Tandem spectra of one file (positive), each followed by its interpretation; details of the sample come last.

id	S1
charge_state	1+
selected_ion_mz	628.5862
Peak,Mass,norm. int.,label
1,593.5522,100,C38H73O4+ (loss of H2O + NH3)
2,628.5953,68,
3,341.3060,28,C21H41O3+
4,327.2906,27,C20H39O3+
5,355.3185,12,C22H43O3+
6,313.2737,11,C19H37O3+
7,611.5658,5,
ID: diacylglycerol; DG 35:0; C38H74O5; [M+NH4]+. Sum composition; the individual chains are not resolved. Retention time: 8.5 min.

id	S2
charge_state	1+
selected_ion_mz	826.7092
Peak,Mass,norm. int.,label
1,808.7039,100,C49H94NO7+ (loss of H2O)
2,646.6483,49,C43H84NO2+ (loss of C6H12O6)
3,767.5847,24,
4,628.6426,12,C43H82NO+ (loss of C6H14O7)
5,264.2678,10,C18H34N+
6,278.2836,7,C19H36N+
7,664.6609,6,C43H86NO3+ (loss of C6H10O5)
8,292.3006,4,C20H38N+
9,621.6240,3,
10,184.0733,3,
ID: Likely formula C49H95NO8 ([M+H]+, ion C49H96NO8+). Class: Sphingolipids. Estimated probability 0.98. Retention time: 8.6 min.

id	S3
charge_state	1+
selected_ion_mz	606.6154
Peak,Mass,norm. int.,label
1,606.6150,100,C40H80NO2+ (precursor)
2,588.6054,24,C40H78NO+ (loss of H2O)
3,266.2831,19,C18H36N+
4,340.3572,7,C22H46NO+
5,284.2907,3,
6,265.2570,1,
ID: The ion is C40H80NO2+. Estimated probability 1.00. Retention time: 8.6 min.

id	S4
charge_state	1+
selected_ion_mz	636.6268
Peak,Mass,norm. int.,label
1,618.6170,100,C41H80NO2+ (loss of H2O)
2,636.6287,38,C41H82NO3+ (precursor)
3,264.2684,28,C18H34N+
4,278.2840,16,C19H36N+
5,600.6057,12,C41H78NO+ (loss of 2 H2O)
6,282.2778,4,C18H36NO+
7,588.6074,3,
8,296.2936,3,
9,252.2688,3,
ID: Likely formula C41H81NO3 ([M+H]+, ion C41H82NO3+). Class: Sphingolipids. Estimated probability 0.99. Retention time: 8.6 min.

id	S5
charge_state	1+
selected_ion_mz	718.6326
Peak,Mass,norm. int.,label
1,683.5966,100,C45H79O4+ (loss of H2O + NH3)
2,718.6340,96,C45H84NO5+ (precursor)
3,701.6070,68,C45H81O5+ (loss of NH3)
4,339.2894,53,C21H39O3+
5,419.3516,50,C27H47O3+
6,345.3170,10,C24H41O+
7,367.3226,3,
8,401.3360,3,
9,327.3041,3,
10,421.3673,2,
11,313.2745,2,
ID: Level 3: DG 18:1_24:3 | C45H80O5 | [M+NH4]+. Retention time: 8.7 min.

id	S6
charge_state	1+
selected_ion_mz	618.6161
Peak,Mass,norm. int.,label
1,618.6170,100,C41H80NO2+ (precursor)
2,250.2523,20,C17H32N+
3,600.6058,12,C41H78NO+ (loss of H2O)
4,264.2695,8,C18H34N+
5,236.2386,3,C16H30N+
6,268.2660,3,
7,252.2688,2,C17H34N+
8,282.2809,2,C18H36NO+
9,238.2533,1,C16H32N+
10,588.6042,1,C40H78NO+ (loss of CH2O)
11,368.3912,1,C24H50NO+
12,278.2837,1,
13,254.2482,1,
ID: ceramide; Cer 41:1;O2; C41H81NO3; [M+H-H2O]+. Sum composition; the individual chains are not resolved. Retention time: 8.7 min.

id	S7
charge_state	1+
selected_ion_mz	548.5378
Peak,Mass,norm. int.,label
1,548.5356,100,C36H70NO2+ (precursor)
2,264.2682,49,C18H34N+
3,530.5264,11,C36H68NO+ (loss of H2O)
4,282.2751,8,
5,252.2652,6,
6,475.4031,4,
7,518.5247,3,
8,419.3405,2,
9,284.3004,2,
10,149.0565,2,
11,531.4108,2,
ID: ceramide; Cer 18:1;O2/18:0; C36H71NO3; [M+H-H2O]+. Double-bond positions are not determined. Retention time: 8.8 min.

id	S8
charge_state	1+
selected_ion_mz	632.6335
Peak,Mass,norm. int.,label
1,632.6318,100,C42H82NO2+ (precursor)
2,264.2680,64,C18H34N+
3,614.6230,25,C42H80NO+ (loss of H2O)
4,282.2789,15,C18H36NO+
5,252.2680,9,C17H34N+
6,602.6221,7,C41H80NO+ (loss of CH2O)
7,368.3872,4,C24H50NO+
8,630.6170,2,
9,292.3004,1,
ID: The ion is C42H82NO2+. Class: Sphingolipids. Estimated probability 1.00. Retention time: 8.9 min.

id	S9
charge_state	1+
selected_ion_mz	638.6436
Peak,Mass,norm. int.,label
1,638.6428,100,C41H84NO3+ (precursor)
2,620.6304,62,C41H82NO2+ (loss of H2O)
3,603.5308,35,
4,339.2888,26,C21H39O3+
5,270.2774,5,C17H36NO+
6,602.6252,4,C41H80NO+ (loss of 2 H2O)
7,284.2933,3,C18H38NO+
8,368.3889,3,C24H50NO+
9,621.5522,2,
10,252.2694,2,
11,288.2878,2,
12,354.3709,2,
ID: Likely formula C41H83NO3 ([M+H]+, ion C41H84NO3+). Class: Sphingolipids. Estimated probability 0.99. Retention time: 8.9 min.

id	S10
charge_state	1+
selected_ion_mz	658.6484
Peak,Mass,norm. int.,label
1,658.6491,100,C44H84NO2+ (precursor)
2,264.2679,17,C18H34N+
3,292.3000,16,C20H38N+
4,640.6396,8,C44H82NO+ (loss of H2O)
5,282.2784,3,C18H36NO+
6,310.3100,2,C20H40NO+
7,628.6469,2,
8,290.2843,1,C20H36N+
9,280.3000,1,C19H38N+
10,387.3649,1,C27H47O+
11,252.2692,1,C17H34N+
12,374.3798,1,C26H48N+
13,623.5926,1,
14,656.5533,1,
ID: The ion is C44H84NO2+. Estimated probability 1.00. Retention time: 8.9 min.

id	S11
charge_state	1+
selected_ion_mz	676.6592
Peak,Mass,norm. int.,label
1,658.6499,100,C44H84NO2+ (loss of H2O)
2,676.6599,33,C44H86NO3+ (precursor)
3,264.2687,19,C18H34N+
4,292.3002,17,C20H38N+
5,640.6408,13,C44H82NO+ (loss of 2 H2O)
6,282.2789,3,
7,290.2823,3,
8,628.6395,3,
9,310.3118,2,
ID: The ion is C44H86NO3+. Class: Sphingolipids. Estimated probability 0.99. Retention time: 8.9 min.

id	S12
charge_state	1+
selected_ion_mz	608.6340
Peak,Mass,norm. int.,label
1,608.6315,100,C40H82NO2+ (precursor)
2,590.6201,30,C40H80NO+ (loss of H2O)
3,268.3001,16,C18H38N+
4,240.2685,7,C16H34N+
5,340.3539,5,
6,368.3859,2,
7,286.3102,2,C18H40NO+
8,591.3550,2,
9,339.2921,2,
10,313.1494,1,
11,258.2868,1,
12,591.6119,1,
ID: Likely formula C40H81NO2 ([M+H]+, ion C40H82NO2+). Estimated probability 0.97. Retention time: 9.0 min.
Chance of each structure for C40H81NO2 [M+H]+: N-[(2S,3R)-3-hydroxyoctadecan-2-yl]docosanamide, CCCCCCCCCCCCCCCCCCCCCC(=O)NC(C)C(O)CCCCCCCCCCCCCCC, p=0.30; CCCCCCCCCCCCCCCCCCCCCC(=O)NC(CO)CCCCCCCCCCCCCCCC (in silico), p=0.05; none of these, p=0.65

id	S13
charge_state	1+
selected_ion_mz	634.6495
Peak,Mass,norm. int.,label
1,634.6496,100,C42H84NO2+ (precursor)
2,616.6382,24,C42H82NO+ (loss of H2O)
3,266.2839,16,C18H36N+
4,368.3870,7,C24H50NO+
5,284.2970,3,
6,268.2977,1,
7,617.4316,1,
8,264.2662,1,
9,265.2724,1,
10,617.4008,1,
ID: The ion is C42H84NO2+. Estimated probability 1.00. Retention time: 9.1 min.

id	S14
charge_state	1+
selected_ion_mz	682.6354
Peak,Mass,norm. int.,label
1,647.5955,100,C42H79O4+ (loss of H2O + NH3)
2,682.6336,65,C42H84NO5+ (precursor)
3,665.4579,38,
4,609.3971,10,
5,409.3686,10,C26H49O3+
6,423.3824,8,C27H51O3+
7,313.2761,7,
8,553.3329,7,
9,665.5989,6,
10,339.2911,5,C21H39O3+
11,497.2714,5,
12,383.3521,4,C24H47O3+
13,496.2710,4,
14,299.2586,4,C18H35O3+
ID: Best ion formula, uncertain: C42H84NO5+. Retention time: 9.1 min.

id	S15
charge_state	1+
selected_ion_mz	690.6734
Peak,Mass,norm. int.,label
1,672.6647,100,C45H86NO2+ (loss of H2O)
2,690.6706,33,C45H88NO3+ (precursor)
3,369.3493,18,C27H45+
4,292.2997,13,C20H38N+
5,654.6549,9,C45H84NO+ (loss of 2 H2O)
6,278.2848,7,C19H36N+
7,306.3162,7,C21H40N+
8,388.3953,2,
ID: Likely formula C45H87NO3 ([M+H]+, ion C45H88NO3+). Class: Sphingolipids. Estimated probability 0.98. Retention time: 9.1 min.

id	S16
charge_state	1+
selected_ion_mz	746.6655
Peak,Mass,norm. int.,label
1,711.6263,100,C47H83O4+ (loss of H2O + NH3)
2,746.6647,94,C47H88NO5+ (precursor)
3,729.6376,52,C47H85O5+ (loss of NH3)
4,339.2898,18,C21H39O3+
5,447.3822,17,C29H51O3+
6,605.5449,8,
7,728.6890,7,
8,373.3484,6,C26H45O+
9,184.0732,3,
10,421.3663,3,
11,367.3248,3,
12,449.3981,3,
13,419.3548,2,
14,473.4062,2,
ID: Likely formula C47H84O5 ([M+NH4]+, ion C47H88NO5+). Class: Glycerolipids. Estimated probability 0.99. Retention time: 9.1 min.

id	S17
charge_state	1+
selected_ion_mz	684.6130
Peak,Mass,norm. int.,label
1,684.6129,100,C41H82NO6+ (precursor)
2,467.4081,29,C29H55O4+
3,411.3438,24,
4,439.3803,22,C27H51O4+
5,523.4688,17,C33H63O4+ (loss of C8H19NO2)
6,649.6014,12,
7,495.4373,10,C31H59O4+ (loss of C10H23NO2)
8,551.5057,8,
9,383.3137,7,C23H43O4+
10,551.4857,3,
11,385.3512,3,
12,667.6343,3,
13,667.5872,2,C41H79O6+ (loss of NH3)
14,339.2927,2,
ID: The ion is C41H82NO6+. Class: Glycerolipids. Estimated probability 1.00. Retention time: 9.1 min.

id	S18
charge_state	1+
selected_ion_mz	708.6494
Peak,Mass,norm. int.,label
1,673.6115,100,C44H81O4+ (loss of H2O + NH3)
2,708.6474,63,C44H86NO5+ (precursor)
3,409.3698,11,C26H49O3+
4,339.2904,9,C21H39O3+
5,437.4026,6,
6,691.6131,6,
7,423.3823,5,C27H51O3+
8,311.2540,5,
9,325.2725,3,
10,426.3787,3,
11,663.4540,3,
12,425.3808,3,
ID: Best ion formula, uncertain: C44H86NO5+. Retention time: 9.1 min.

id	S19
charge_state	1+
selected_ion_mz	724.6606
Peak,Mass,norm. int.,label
1,724.6614,100,C48H86NO3+ (precursor)
2,707.6339,39,C48H83O3+ (loss of NH3)
3,425.3784,35,C30H49O+
4,407.3675,29,C30H47+
5,689.6280,9,C48H81O2+ (loss of H2O + NH3)
6,203.1786,6,C15H23+
7,135.1166,6,C10H15+
8,189.1631,6,C14H21+
9,217.1949,5,C16H25+
10,149.1317,5,C11H17+
11,215.1789,5,C16H23+
12,269.2264,5,C20H29+
13,161.1329,5,C12H17+
14,283.2414,5,C21H31+
ID: Likely formula C48H82O3 ([M+NH4]+, ion C48H86NO3+). Estimated probability 0.82. Retention time: 9.2 min.

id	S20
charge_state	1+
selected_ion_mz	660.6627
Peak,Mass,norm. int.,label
1,660.6643,100,C44H86NO2+ (precursor)
2,292.2999,33,C20H38N+
3,642.6456,17,
4,310.3095,5,C20H40NO+
5,264.2686,5,C18H34N+
6,376.3944,3,C26H50N+
7,280.3003,3,C19H38N+
8,630.6544,2,C43H84NO+ (loss of CH2O)
9,368.3878,1,
10,282.2766,1,
11,320.3315,1,
ID: Likely formula C44H87NO3 ([M+H-H2O]+, ion C44H86NO2+). Estimated probability 0.97. Retention time: 9.3 min.

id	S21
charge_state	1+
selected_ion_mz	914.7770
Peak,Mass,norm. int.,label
1,914.7739,100,C57H104NO7+ (precursor)
2,879.7425,69,C57H99O6+ (loss of H2O + NH3)
3,603.5313,13,C39H71O4+
4,615.4966,8,C39H67O5+
5,597.4879,7,C39H65O4+
6,601.5206,6,C39H69O4+
7,573.4883,5,C37H65O4+
8,627.5361,5,C41H71O4+
9,591.4983,5,C37H67O5+
10,897.7526,4,C57H101O7+ (loss of NH3)
11,575.4987,3,
12,861.7278,3,C57H97O5+ (loss of 2 H2O + NH3)
13,339.2896,3,C21H39O3+
14,259.2062,3,C18H27O+
ID: Best ion formula, uncertain: C57H104NO7+. Retention time: 9.3 min.

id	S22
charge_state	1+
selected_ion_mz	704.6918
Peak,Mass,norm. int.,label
1,686.6817,100,C46H88NO2+ (loss of H2O)
2,704.6858,41,C46H90NO3+ (precursor)
3,320.3320,18,C22H42N+
4,668.6690,10,C46H86NO+ (loss of 2 H2O)
5,292.3007,6,C20H38N+
6,184.0709,6,
7,318.3187,6,
8,369.3523,6,C27H45+
9,402.4105,4,C28H52N+
10,656.6647,3,
11,687.6118,3,
ID: Likely formula C46H89NO3 ([M+H]+, ion C46H90NO3+). Class: Sphingolipids. Estimated probability 0.98. Retention time: 9.3 min.

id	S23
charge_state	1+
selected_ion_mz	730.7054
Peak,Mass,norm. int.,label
1,712.6955,100,C48H90NO2+ (loss of H2O)
2,730.6985,59,C48H92NO3+ (precursor)
3,346.3465,23,C24H44N+
4,184.0736,17,
5,694.6829,11,C48H88NO+ (loss of 2 H2O)
6,369.3477,6,
7,474.4672,5,C32H60NO+
8,695.6236,5,
9,236.2354,4,
10,682.6864,3,
11,727.6119,3,
12,264.2658,3,
13,364.3549,3,
14,589.5279,3,
ID: Likely formula C48H91NO3 ([M+H]+, ion C48H92NO3+). Class: Sphingolipids. Estimated probability 0.91. Retention time: 9.3 min.

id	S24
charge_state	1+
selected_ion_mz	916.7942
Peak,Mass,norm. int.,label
1,916.7913,100,C57H106NO7+ (precursor)
2,881.7558,71,C57H101O6+ (loss of H2O + NH3)
3,603.5333,35,C39H71O4+
4,617.5109,30,C39H69O5+
5,575.5013,19,
6,601.5176,16,C39H69O4+
7,599.5013,14,C39H67O4+
8,899.7633,10,
9,627.5334,9,
10,593.5012,7,
11,629.5463,7,
12,863.7410,5,
13,591.4943,4,
14,619.5256,4,
ID: [M+NH4]+ of C57H102O7. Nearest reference: TG 54:4;O; the fit is partial. Only the total of carbons and double bonds is known. Retention time: 9.5 min.

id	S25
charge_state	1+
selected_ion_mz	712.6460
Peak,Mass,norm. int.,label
1,712.6424,100,C43H86NO6+ (precursor)
2,439.3750,34,C27H51O4+
3,467.4059,33,
4,495.4380,31,C31H59O4+
5,523.4758,17,C33H63O4+ (loss of C10H23NO2)
6,551.5038,11,C35H67O4+ (loss of C8H19NO2)
7,677.6301,11,
8,411.3449,3,C25H47O4+
9,579.5305,2,
10,340.2935,2,
11,412.3766,1,
12,211.2083,1,
13,676.6349,1,
ID: The ion is C43H86NO6+. Class: Glycerolipids. Estimated probability 1.00. Retention time: 9.5 min.

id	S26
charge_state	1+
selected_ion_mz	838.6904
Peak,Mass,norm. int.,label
1,565.4829,100,C35H65O5+
2,551.5035,50,C35H67O4+
3,493.4230,39,C31H57O4+
4,579.5272,17,
5,523.4711,13,C33H63O4+
6,821.7032,13,
7,595.4759,10,C39H63O4+
8,569.4533,10,C37H61O4+
9,534.4871,9,C34H64NO3+
10,593.5107,9,C37H69O5+
11,537.4520,8,C33H61O5+
12,578.5237,8,
13,571.4681,8,C37H63O4+
14,623.5074,7,C41H67O4+
ID: Likely formula C53H88O6 ([M+NH4]+, ion C53H92NO6+). Class: Glycerolipids. Estimated probability 0.98. Retention time: 9.5 min.

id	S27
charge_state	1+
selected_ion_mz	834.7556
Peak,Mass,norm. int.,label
1,834.7445,100,C52H100NO6+ (precursor)
2,549.4885,55,C35H65O4+
3,817.7474,55,C52H99NO5+•
4,535.4932,37,
5,534.4872,20,C34H64NO3+
6,521.4573,9,C33H61O4+
7,575.5047,8,C37H67O4+
8,88.1126,5,C5H14N+
9,577.5167,5,C37H69O4+
10,547.4701,4,C35H63O4+
11,551.5101,3,
12,563.5195,2,
13,561.4518,2,
14,589.4830,2,
ID: The ion is best explained as C52H100NO6+. Retention time: 9.6 min.

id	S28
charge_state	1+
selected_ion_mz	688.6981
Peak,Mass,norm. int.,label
1,688.6947,100,C46H90NO2+ (precursor)
2,320.3306,19,C22H42N+
3,670.6865,6,C46H88NO+ (loss of H2O)
4,292.2999,6,C20H38N+
5,338.3428,3,C22H44NO+
6,404.4222,2,C28H54N+
7,308.3308,2,C21H42N+
8,348.3603,2,C24H46N+
9,658.6873,2,C45H88NO+ (loss of CH2O)
10,310.3096,1,C20H40NO+
11,393.2947,1,
12,671.5035,1,
13,280.1613,1,
14,392.2865,1,
ID: The ion is C46H90NO2+. Class: Sphingolipids. Estimated probability 0.99. Retention time: 9.6 min.

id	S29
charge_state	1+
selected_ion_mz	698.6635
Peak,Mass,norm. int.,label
1,663.6257,100,C43H83O4+ (loss of H2O + NH3)
2,698.6642,31,C43H88NO5+ (precursor)
3,425.3996,16,C27H53O3+
4,313.2729,13,C19H37O3+
5,453.4308,10,C29H57O3+
6,285.2416,7,C17H33O3+
7,681.6311,3,
ID: Best ion formula, uncertain: C43H88NO5+. Retention time: 9.6 min.

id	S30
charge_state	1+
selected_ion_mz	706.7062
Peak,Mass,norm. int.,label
1,688.6957,100,C46H90NO2+ (loss of H2O)
2,706.7037,36,C46H92NO3+ (precursor)
3,184.0728,17,
4,320.3304,14,C22H42N+
5,369.3505,14,C27H45+
6,292.2967,11,
7,670.6875,10,C46H88NO+ (loss of 2 H2O)
8,689.6421,3,
9,689.5916,3,
10,404.4246,3,
11,658.6757,3,
12,264.2670,2,
13,629.5197,2,
14,339.2912,2,
ID: Likely formula C46H91NO3 ([M+H]+, ion C46H92NO3+). Class: Sphingolipids. Estimated probability 0.98. Retention time: 9.6 min.

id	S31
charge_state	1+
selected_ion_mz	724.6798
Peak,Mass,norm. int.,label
1,689.6450,100,C45H85O4+ (loss of H2O + NH3)
2,724.6822,37,C45H90NO5+ (precursor)
3,453.4281,18,C29H57O3+
4,425.3981,14,C27H53O3+
5,339.2879,11,C21H39O3+
6,311.2574,8,C19H35O3+
7,707.6509,5,C45H87O5+ (loss of NH3)
8,664.4536,2,
9,451.4136,2,
ID: Likely formula C45H86O5 ([M+NH4]+, ion C45H90NO5+). Class: Glycerolipids. Estimated probability 0.97. Retention time: 9.7 min.

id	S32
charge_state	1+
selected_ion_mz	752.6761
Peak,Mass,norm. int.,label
1,752.6761,100,C46H90NO6+ (precursor)
2,481.4252,17,C30H57O4+
3,717.6631,17,C46H87NO4+•
4,479.4072,14,C30H55O4+
5,507.4413,13,C32H59O4+
6,535.4705,12,C34H63O4+
7,509.4553,11,C32H61O4+
8,495.4413,8,C31H59O4+
9,493.4225,7,C31H57O4+
10,453.3930,7,C28H53O4+
11,521.4583,7,C33H61O4+
12,549.4878,6,C35H65O4+
13,467.4099,6,C29H55O4+
14,523.4741,6,C33H63O4+
ID: The ion is C46H90NO6+. Class: Glycerolipids. Estimated probability 1.00. Retention time: 9.7 min.

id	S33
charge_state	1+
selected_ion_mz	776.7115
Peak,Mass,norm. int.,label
1,741.6739,100,C49H89O4+ (loss of H2O + NH3)
2,776.7073,60,C49H94NO5+ (precursor)
3,451.4150,11,C29H55O3+
4,759.6935,8,
5,365.3075,5,
6,758.7462,5,
7,521.4422,3,
8,520.5082,2,
ID: Likely formula C49H90O5 ([M+NH4]+, ion C49H94NO5+). Class: Glycerolipids. Estimated probability 0.97. Retention time: 9.7 min.

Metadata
Organism: Homo sapiens
Dose: 200 uM
Genotype: mock
Material: cells
Medium: delipidated serum DMEM
Treatment: BSA-oleic acid
Strain: HuH-7_Lok
Time: 24 hours
Method: positive mode QTOF
Study: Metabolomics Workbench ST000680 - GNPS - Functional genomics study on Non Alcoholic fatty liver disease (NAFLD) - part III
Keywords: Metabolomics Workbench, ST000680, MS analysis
